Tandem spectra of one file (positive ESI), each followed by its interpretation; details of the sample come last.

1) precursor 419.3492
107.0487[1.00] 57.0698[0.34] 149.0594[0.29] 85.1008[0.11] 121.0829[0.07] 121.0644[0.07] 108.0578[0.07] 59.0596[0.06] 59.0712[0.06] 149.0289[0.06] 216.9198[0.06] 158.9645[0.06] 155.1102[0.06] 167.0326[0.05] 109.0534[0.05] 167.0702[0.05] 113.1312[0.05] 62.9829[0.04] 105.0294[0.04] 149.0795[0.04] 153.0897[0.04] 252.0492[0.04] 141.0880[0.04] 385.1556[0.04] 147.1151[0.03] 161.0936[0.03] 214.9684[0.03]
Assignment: C27H47O3+; most likely C27H46O3 as [M+H]+. No structure assigned. It comes off at 1416 s.
Peaks:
- 167.0702 C9H11O3+
- 149.0594 C9H9O2+
- 121.0644 C8H9O+
- 107.0487 C7H7O+
- 85.1008 C6H13+
- 57.0698 C4H9+
Structure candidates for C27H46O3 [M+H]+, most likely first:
- octadecyl 3-(4-hydroxyphenyl)propanoate, CCCCCCCCCCCCCCCCCCOC(=O)CCc1ccc(O)cc1 0.20
- octadecyl 3-(2-hydroxyphenyl)propanoate, CCCCCCCCCCCCCCCCCCOC(=O)CCc1ccccc1O 0.12
- decyl 3-(3,5-ditert-butyl-4-hydroxyphenyl)propanoate, CCCCCCCCCCOC(=O)CCc1cc(C(C)(C)C)c(O)c(C(C)(C)C)c1 0.04
- 3-(4-octadecoxyphenyl)propanoic acid, CCCCCCCCCCCCCCCCCCOc1ccc(CCC(=O)O)cc1 0.03
- not listed 0.61

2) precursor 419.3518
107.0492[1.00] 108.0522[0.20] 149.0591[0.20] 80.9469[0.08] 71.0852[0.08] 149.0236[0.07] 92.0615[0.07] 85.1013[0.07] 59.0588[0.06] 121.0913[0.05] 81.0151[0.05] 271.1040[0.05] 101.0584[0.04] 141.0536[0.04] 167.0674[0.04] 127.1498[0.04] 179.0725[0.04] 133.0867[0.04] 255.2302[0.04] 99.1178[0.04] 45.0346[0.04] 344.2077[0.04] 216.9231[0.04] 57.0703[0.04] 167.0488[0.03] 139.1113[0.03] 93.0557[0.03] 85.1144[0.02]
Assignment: C27H47O3+; most likely C27H46O3 as [M+H]+. No structure assigned. It comes off at 1327 s.
Peaks:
- 149.0591 C9H9O2+
- 141.0536 C7H9O3+
- 107.0492 C7H7O+
- 85.1013 C6H13+
- 71.0852 C5H11+
Structure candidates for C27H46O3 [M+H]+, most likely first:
- octadecyl 3-(4-hydroxyphenyl)propanoate, CCCCCCCCCCCCCCCCCCOC(=O)CCc1ccc(O)cc1 0.34
- 3-(4-octadecoxyphenyl)propanoic acid, CCCCCCCCCCCCCCCCCCOc1ccc(CCC(=O)O)cc1 0.04
- not listed 0.62

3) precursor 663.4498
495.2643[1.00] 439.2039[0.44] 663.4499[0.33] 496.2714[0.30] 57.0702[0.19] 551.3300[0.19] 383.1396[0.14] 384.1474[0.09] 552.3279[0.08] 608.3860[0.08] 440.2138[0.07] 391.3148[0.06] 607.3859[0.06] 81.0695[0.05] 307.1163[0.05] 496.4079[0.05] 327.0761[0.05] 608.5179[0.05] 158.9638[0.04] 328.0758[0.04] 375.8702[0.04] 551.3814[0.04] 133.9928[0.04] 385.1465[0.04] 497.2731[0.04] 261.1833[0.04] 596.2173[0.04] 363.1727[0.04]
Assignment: Tentative: Tris(2,4-di-tert-butylphenyl)phosphate (C42H63O4P, [M+H]+), CC(C)(C)c1ccc(OP(=O)(Oc2ccc(C(C)(C)C)cc2C(C)(C)C)Oc2ccc(C(C)(C)C)cc2C(C)(C)C)c(C(C)(C)C)c1, or a close isomer. It comes off at 1335 s.
Peaks:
- 663.4499 C42H64O4P+ (precursor)
- 496.2714 C30H41O4P+•
- 495.2643 C30H40O4P+ (C12H24 lost)
- 439.2039 C26H32O4P+
- 383.1396 C22H24O4P+

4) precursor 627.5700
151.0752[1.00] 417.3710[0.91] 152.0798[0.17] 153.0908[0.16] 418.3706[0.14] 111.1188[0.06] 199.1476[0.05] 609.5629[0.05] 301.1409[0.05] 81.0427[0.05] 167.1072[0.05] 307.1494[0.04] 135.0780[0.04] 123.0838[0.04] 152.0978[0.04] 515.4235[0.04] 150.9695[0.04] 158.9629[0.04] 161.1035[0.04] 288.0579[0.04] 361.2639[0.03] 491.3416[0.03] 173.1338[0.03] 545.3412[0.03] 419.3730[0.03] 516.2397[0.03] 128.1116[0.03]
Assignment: C42H75O3+; most likely C42H74O3 as [M+H]+. No structure assigned. It comes off at 1254 s.
Peaks:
- 417.3710 C28H49O2+
- 199.1476 C15H19+
- 167.1072 C10H15O2+
- 153.0908 C9H13O2+
- 151.0752 C9H11O2+
Structure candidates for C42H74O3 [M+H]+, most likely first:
- CCCCCCCCCCCCCC(=O)Oc1cc2c(c(C)c1C)OC(C)(CCCC(C)CCCC(C)CCCC(C)C)CC2 (in silico) 0.12
- not listed 0.88

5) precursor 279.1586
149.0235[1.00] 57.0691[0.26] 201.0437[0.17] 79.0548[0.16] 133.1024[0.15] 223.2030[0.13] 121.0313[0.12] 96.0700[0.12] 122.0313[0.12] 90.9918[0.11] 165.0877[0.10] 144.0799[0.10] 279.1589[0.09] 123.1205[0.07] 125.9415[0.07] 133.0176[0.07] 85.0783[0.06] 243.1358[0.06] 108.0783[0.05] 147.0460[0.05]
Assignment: C16H23O4+; most likely C16H22O4 as [M+H]+. No structure assigned. Class: Benzene and substituted derivatives. It comes off at 1229 s.
Peaks:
- 279.1589 C16H23O4+ (precursor)
- 149.0235 C8H5O3+ (C8H18O lost)
- 79.0548 C6H7+
- 57.0691 C4H9+
Structure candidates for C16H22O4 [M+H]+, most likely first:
- Dibutyl phthalate, CCCCOC(=O)c1ccccc1C(=O)OCCCC 0.39
- O=C1CCC2(CC1)OOC1(O2)C2CC3CC(C2)CC1C3 0.25
- Diisobutyl phthalate, CC(C)COC(=O)c1ccccc1C(=O)OCC(C)C 0.07
- Octyl hydrogen phthalate, CCCCCCCCOC(=O)c1ccccc1C(=O)O 0.04
- Butyl isobutyl phthalate, CCCCOC(=O)c1ccccc1C(=O)OCC(C)C 0.04
- not listed 0.21

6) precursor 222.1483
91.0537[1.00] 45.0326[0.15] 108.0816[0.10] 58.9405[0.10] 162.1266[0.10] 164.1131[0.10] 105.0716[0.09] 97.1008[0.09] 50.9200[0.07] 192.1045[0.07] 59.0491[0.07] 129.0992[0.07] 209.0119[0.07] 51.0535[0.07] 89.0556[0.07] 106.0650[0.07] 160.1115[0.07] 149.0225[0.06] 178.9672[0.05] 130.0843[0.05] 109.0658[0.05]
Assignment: The ion is C13H20NO2+. It comes off at 1406 s.
Peaks:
- 162.1266 C11H16N+ (C2H4O2 lost)
- 160.1115 C11H14N+ (C2H6O2 lost)
- 106.0650 C7H8N+ (C6H12O2 lost)
- 97.1008 C7H13+ (C6H7NO2 lost)
- 91.0537 C7H7+ (C6H13NO2 lost)
- 59.0491 C3H7O+ (C10H13NO lost)
- 45.0326 C2H5O+ (C11H15NO lost)

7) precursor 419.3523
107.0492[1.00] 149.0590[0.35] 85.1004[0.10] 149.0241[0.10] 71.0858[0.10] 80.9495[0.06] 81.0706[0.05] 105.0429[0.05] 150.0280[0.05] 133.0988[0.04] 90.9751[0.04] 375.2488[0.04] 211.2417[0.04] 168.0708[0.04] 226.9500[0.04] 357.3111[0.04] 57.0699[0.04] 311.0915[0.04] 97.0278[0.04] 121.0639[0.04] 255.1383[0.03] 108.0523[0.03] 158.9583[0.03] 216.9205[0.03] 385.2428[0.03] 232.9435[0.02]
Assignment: C27H47O3+; most likely C27H46O3 as [M+H]+. No structure assigned. It comes off at 1275 s.
Peaks:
- 211.2417 C15H31+
- 149.0590 C9H9O2+
- 107.0492 C7H7O+
- 85.1004 C6H13+
- 81.0706 C6H9+
- 71.0858 C5H11+
Structure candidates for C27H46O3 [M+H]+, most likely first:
- octadecyl 3-(4-hydroxyphenyl)propanoate, CCCCCCCCCCCCCCCCCCOC(=O)CCc1ccc(O)cc1 0.34
- 3-(4-octadecoxyphenyl)propanoic acid, CCCCCCCCCCCCCCCCCCOc1ccc(CCC(=O)O)cc1 0.04
- not listed 0.62

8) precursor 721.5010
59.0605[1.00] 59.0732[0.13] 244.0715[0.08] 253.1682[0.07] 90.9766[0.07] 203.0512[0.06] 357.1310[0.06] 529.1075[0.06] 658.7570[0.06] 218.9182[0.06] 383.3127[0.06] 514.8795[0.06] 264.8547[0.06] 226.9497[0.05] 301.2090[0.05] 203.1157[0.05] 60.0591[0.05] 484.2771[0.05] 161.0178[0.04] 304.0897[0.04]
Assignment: Unknown. It comes off at 1244 s.

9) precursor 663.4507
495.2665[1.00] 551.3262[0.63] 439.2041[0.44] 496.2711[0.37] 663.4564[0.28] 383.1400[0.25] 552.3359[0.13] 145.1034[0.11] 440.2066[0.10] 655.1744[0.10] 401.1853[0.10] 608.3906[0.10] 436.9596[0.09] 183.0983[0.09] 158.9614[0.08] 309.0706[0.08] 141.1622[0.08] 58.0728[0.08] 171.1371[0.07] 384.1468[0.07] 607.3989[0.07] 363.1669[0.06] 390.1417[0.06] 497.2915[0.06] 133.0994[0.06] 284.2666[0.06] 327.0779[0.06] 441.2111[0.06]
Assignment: [M+H]+ of C42H63O4P. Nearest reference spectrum Tris(2,4-di-tert-butylphenyl)phosphate, CC(C)(C)c1ccc(OP(=O)(Oc2ccc(C(C)(C)C)cc2C(C)(C)C)Oc2ccc(C(C)(C)C)cc2C(C)(C)C)c(C(C)(C)C)c1; the fit is partial, so an isomer is as likely. Belongs to Organic acids and derivatives / Organic phosphoric acids and derivatives. It comes off at 1466 s.
Peaks:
- 663.4564 C42H64O4P+ (precursor)
- 552.3359 C34H49O4P+•
- 551.3262 C34H48O4P+ (C8H16 lost)
- 495.2665 C30H40O4P+ (C12H24 lost)
- 439.2041 C26H32O4P+
- 383.1400 C22H24O4P+
- 327.0779 C18H16O4P+

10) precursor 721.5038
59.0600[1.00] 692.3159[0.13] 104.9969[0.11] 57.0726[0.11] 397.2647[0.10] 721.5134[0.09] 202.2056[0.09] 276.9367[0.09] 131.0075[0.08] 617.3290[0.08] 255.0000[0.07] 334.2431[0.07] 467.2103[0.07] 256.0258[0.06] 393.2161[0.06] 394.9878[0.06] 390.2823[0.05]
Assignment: Not annotated. It comes off at 1337 s.

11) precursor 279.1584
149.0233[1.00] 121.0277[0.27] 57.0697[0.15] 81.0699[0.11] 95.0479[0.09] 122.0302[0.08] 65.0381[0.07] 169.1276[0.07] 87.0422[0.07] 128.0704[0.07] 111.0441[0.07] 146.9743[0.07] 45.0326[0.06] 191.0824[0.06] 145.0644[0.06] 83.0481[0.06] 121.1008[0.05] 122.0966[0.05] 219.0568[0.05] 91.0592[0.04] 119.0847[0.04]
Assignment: C16H23O4+; most likely C16H22O4 as [M+H]+. No structure assigned. Class: Benzene and substituted derivatives. It comes off at 1405 s.
Peaks:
- 149.0233 C8H5O3+ (C8H18O lost)
- 145.0644 C10H9O+ (C6H14O3 lost)
- 121.1008 C9H13+ (C7H10O4 lost)
- 121.0277 C7H5O2+ (C9H18O2 lost)
- 111.0441 C6H7O2+ (C10H16O2 lost)
- 83.0481 C5H7O+ (C11H16O3 lost)
- 81.0699 C6H9+ (C10H14O4 lost)
- 65.0381 C5H5+
- 57.0697 C4H9+
- 45.0326 C2H5O+
Structure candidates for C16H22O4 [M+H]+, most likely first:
- Dibutyl phthalate, CCCCOC(=O)c1ccccc1C(=O)OCCCC 0.30
- Octyl hydrogen phthalate, CCCCCCCCOC(=O)c1ccccc1C(=O)O 0.24
- Diisobutyl phthalate, CC(C)COC(=O)c1ccccc1C(=O)OCC(C)C 0.08
- 2-(2-methylheptoxycarbonyl)benzoic acid, CCCCCC(C)COC(=O)c1ccccc1C(=O)O 0.03
- not listed 0.35

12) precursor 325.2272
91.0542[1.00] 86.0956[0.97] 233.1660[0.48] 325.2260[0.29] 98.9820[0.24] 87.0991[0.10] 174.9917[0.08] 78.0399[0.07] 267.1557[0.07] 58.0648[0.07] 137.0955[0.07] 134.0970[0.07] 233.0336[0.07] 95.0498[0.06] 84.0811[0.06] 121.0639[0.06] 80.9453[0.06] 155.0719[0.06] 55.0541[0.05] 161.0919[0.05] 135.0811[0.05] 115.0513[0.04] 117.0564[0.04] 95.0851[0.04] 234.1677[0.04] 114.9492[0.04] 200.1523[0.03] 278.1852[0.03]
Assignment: [M]+ of C21H29N2O: Denatonium, CC[N+](CC)(CC(=O)Nc1c(C)cccc1C)Cc1ccccc1, or an isomer much like it. Class: Carboxylic acids and derivatives. It comes off at 1400 s.
Peaks:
- 325.2260 C21H29N2O+ (precursor)
- 137.0955 C9H13O+ (C12H16N2 lost)
- 135.0811 C9H11O+ (C12H18N2 lost)
- 134.0970 C9H12N+ (C12H17NO lost)
- 121.0639 C8H9O+
- 95.0851 C7H11+
- 95.0498 C6H7O+
- 91.0542 C7H7+
- 86.0956 C5H12N+
- 84.0811 C5H10N+
- 58.0648 C3H8N+
- 55.0541 C4H7+
Structure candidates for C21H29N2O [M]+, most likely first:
- Denatonium, CC[N+](CC)(CC(=O)Nc1c(C)cccc1C)Cc1ccccc1 0.43
- not listed 0.57

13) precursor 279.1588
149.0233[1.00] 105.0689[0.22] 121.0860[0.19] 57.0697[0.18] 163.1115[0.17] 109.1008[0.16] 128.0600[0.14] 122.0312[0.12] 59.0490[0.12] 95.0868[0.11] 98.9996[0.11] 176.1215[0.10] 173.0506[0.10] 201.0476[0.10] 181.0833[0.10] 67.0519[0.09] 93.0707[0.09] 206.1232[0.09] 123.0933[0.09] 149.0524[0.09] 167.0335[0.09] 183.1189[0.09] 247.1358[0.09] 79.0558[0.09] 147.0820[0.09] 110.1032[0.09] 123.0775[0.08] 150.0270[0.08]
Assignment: The ion is C16H23O4+. Class: Benzene and substituted derivatives. It comes off at 1447 s.
Peaks:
- 167.0335 C8H7O4+ (C8H16 lost)
- 163.1115 C11H15O+ (C5H8O3 lost)
- 149.0233 C8H5O3+ (C8H18O lost)
- 121.0860 C5H13O3+ (C11H10O lost)
- 109.1008 C8H13+ (C8H10O4 lost)
- 105.0689 C8H9+ (C8H14O4 lost)
- 93.0707 C7H9+ (C9H14O4 lost)
- 59.0490 C3H7O+
- 57.0697 C4H9+
Structure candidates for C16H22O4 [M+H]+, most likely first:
- Diisobutyl phthalate, CC(C)COC(=O)c1ccccc1C(=O)OCC(C)C 0.07
- Octyl hydrogen phthalate, CCCCCCCCOC(=O)c1ccccc1C(=O)O 0.05
- Dibutyl phthalate, CCCCOC(=O)c1ccccc1C(=O)OCCCC 0.05
- not listed 0.83

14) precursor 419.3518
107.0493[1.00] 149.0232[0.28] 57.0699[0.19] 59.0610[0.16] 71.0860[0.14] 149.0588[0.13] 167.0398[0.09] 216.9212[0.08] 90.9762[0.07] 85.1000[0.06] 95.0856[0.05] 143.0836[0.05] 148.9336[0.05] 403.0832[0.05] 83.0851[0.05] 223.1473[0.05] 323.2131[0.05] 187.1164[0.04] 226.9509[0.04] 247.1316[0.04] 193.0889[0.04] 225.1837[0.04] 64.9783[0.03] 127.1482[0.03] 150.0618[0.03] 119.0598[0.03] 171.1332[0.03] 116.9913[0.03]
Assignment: C27H47O3+; most likely C27H46O3 as [M+H]+. No structure assigned. It comes off at 1403 s.
Peaks:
- 223.1473 C17H19+ (C10H28O3 lost)
- 149.0588 C9H9O2+
- 107.0493 C7H7O+
- 95.0856 C7H11+
- 83.0851 C6H11+
- 71.0860 C5H11+
- 57.0699 C4H9+
Structure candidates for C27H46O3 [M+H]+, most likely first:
- octadecyl 3-(4-hydroxyphenyl)propanoate, CCCCCCCCCCCCCCCCCCOC(=O)CCc1ccc(O)cc1 0.34
- 3-(4-octadecoxyphenyl)propanoic acid, CCCCCCCCCCCCCCCCCCOc1ccc(CCC(=O)O)cc1 0.04
- not listed 0.62

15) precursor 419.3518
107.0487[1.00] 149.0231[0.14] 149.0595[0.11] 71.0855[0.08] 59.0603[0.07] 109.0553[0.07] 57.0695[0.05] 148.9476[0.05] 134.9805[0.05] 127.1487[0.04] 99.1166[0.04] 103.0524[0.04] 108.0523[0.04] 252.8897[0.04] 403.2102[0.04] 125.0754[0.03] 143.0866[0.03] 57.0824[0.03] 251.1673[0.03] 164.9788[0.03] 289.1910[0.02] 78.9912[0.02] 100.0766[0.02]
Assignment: C27H47O3+; most likely C27H46O3 as [M+H]+. No structure assigned. It comes off at 1314 s.
Peaks:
- 149.0595 C9H9O2+
- 127.1487 C9H19+
- 107.0487 C7H7O+
- 99.1166 C7H15+
- 71.0855 C5H11+
- 57.0695 C4H9+
Structure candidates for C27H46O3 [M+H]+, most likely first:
- octadecyl 3-(4-hydroxyphenyl)propanoate, CCCCCCCCCCCCCCCCCCOC(=O)CCc1ccc(O)cc1 0.34
- 3-(4-octadecoxyphenyl)propanoic acid, CCCCCCCCCCCCCCCCCCOc1ccc(CCC(=O)O)cc1 0.04
- not listed 0.62

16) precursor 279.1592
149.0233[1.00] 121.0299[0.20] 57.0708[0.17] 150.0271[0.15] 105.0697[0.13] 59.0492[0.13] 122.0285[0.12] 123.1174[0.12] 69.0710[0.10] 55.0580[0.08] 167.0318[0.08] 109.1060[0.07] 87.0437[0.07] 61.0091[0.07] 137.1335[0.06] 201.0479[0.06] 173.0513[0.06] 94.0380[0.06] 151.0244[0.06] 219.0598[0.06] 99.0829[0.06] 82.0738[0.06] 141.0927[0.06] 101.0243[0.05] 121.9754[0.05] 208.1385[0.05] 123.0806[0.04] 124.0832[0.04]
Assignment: The ion is C16H23O4+. Class: Benzene and substituted derivatives. It comes off at 1388 s.
Peaks:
- 149.0233 C8H5O3+ (C8H18O lost)
- 123.1174 C9H15+ (C7H8O4 lost)
- 123.0806 C8H11O+ (C8H12O3 lost)
- 105.0697 C8H9+ (C8H14O4 lost)
- 87.0437 C4H7O2+ (C12H16O2 lost)
- 59.0492 C3H7O+
Structure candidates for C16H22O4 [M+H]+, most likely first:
- Dibutyl phthalate, CCCCOC(=O)c1ccccc1C(=O)OCCCC 0.26
- Diisobutyl phthalate, CC(C)COC(=O)c1ccccc1C(=O)OCC(C)C 0.07
- MEHP, CCCCC(CC)COC(=O)c1ccccc1C(=O)O 0.03
- not listed 0.64

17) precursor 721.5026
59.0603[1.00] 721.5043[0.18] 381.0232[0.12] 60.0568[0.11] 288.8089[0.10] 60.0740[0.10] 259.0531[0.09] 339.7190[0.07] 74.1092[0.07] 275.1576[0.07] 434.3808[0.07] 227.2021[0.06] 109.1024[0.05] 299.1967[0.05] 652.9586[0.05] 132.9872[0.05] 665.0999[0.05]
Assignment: No annotation. It comes off at 1372 s.

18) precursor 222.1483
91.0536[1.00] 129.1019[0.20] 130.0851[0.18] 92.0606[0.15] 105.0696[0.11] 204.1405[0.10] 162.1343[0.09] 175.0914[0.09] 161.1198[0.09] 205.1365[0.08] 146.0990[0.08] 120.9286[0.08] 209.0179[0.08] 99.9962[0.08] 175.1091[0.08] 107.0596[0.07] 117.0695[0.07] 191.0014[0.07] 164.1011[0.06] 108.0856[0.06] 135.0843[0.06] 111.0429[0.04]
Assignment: The ion is C13H20NO2+. It comes off at 1342 s.
Peaks:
- 117.0695 C9H9+ (C4H11NO2 lost)
- 105.0696 C8H9+ (C5H11NO2 lost)
- 91.0536 C7H7+ (C6H13NO2 lost)

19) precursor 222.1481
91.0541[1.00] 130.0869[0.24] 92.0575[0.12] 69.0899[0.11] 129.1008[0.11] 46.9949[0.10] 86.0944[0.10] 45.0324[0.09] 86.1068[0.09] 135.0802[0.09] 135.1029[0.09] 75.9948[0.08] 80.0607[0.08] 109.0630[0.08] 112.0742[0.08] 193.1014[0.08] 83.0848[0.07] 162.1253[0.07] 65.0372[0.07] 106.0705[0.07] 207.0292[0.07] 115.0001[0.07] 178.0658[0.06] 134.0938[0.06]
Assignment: The ion is C13H20NO2+. It comes off at 1237 s.
Peaks:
- 135.0802 C9H11O+ (C4H9NO lost)
- 130.0869 C6H12NO2+ (C7H8 lost)
- 91.0541 C7H7+ (C6H13NO2 lost)
- 83.0848 C6H11+ (C7H9NO2 lost)
- 45.0324 C2H5O+ (C11H15NO lost)

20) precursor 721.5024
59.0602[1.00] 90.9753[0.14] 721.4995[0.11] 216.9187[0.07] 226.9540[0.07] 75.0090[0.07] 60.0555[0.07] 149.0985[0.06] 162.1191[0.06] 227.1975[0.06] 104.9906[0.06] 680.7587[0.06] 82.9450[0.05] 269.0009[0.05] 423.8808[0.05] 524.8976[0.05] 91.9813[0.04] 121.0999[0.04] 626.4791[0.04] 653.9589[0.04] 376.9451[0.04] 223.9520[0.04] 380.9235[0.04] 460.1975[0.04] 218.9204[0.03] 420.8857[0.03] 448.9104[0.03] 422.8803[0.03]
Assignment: Not annotated. It comes off at 1449 s.

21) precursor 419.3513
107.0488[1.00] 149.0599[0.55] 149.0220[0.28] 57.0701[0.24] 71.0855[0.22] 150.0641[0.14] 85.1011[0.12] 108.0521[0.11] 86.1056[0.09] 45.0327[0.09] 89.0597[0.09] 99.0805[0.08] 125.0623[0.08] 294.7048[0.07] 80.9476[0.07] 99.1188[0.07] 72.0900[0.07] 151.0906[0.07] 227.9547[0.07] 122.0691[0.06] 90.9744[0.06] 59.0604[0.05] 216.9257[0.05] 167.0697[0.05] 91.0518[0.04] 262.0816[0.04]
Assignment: C27H47O3+; most likely C27H46O3 as [M+H]+. No structure assigned. It comes off at 1468 s.
Peaks:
- 167.0697 C9H11O3+
- 149.0599 C9H9O2+
- 107.0488 C7H7O+
- 99.0805 C6H11O+
- 85.1011 C6H13+
- 71.0855 C5H11+
- 57.0701 C4H9+
- 45.0327 C2H5O+
Structure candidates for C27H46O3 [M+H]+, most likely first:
- octadecyl 3-(4-hydroxyphenyl)propanoate, CCCCCCCCCCCCCCCCCCOC(=O)CCc1ccc(O)cc1 0.34
- 3-(4-octadecoxyphenyl)propanoic acid, CCCCCCCCCCCCCCCCCCOc1ccc(CCC(=O)O)cc1 0.04
- not listed 0.62

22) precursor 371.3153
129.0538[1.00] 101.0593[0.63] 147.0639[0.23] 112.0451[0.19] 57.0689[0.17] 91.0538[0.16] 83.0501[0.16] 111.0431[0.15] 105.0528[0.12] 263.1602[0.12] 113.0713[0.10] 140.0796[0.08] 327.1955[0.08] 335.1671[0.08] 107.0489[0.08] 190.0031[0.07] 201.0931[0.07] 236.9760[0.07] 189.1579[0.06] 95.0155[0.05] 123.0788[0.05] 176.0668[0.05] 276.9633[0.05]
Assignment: The ion is C22H43O4+. It comes off at 1381 s.
Peaks:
- 129.0538 C6H9O3+
- 111.0431 C6H7O2+
- 107.0489 C7H7O+
- 101.0593 C5H9O2+
- 91.0538 C7H7+
- 57.0689 C4H9+

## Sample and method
Sample origin: Nepenthes x ventrata
MS platform: Bruker Daltonics maXis series
Method: diluted 1:10 injection, positive mode
Treatment: fed Drosophila melanogaster
Time: 72 h
Extract: non-polar (MTBE)
Material: leaf blade
Dataset: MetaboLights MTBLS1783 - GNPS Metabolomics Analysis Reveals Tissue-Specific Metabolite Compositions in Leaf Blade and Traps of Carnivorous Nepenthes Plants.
